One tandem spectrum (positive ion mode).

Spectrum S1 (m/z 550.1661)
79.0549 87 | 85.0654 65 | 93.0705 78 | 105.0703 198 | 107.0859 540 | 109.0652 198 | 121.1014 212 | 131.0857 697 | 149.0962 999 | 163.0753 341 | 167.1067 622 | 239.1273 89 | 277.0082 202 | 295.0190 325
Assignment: Main product ions: 167.1067 C10H15O2+, 149.0962 C10H13O+, 131.0857 C10H11+. Best formula C23H22F3N7O6 as [M+H]+; not identified further. RT = 651 s

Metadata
Source given for the study: environmental samples
Mass spectrometer: Q Exactive
Preparation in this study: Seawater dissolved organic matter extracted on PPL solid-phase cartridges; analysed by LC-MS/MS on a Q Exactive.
Extract: PPL solid phase extraction
Material: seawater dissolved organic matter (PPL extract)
Setting: coastal survey (MBHUI)
Title: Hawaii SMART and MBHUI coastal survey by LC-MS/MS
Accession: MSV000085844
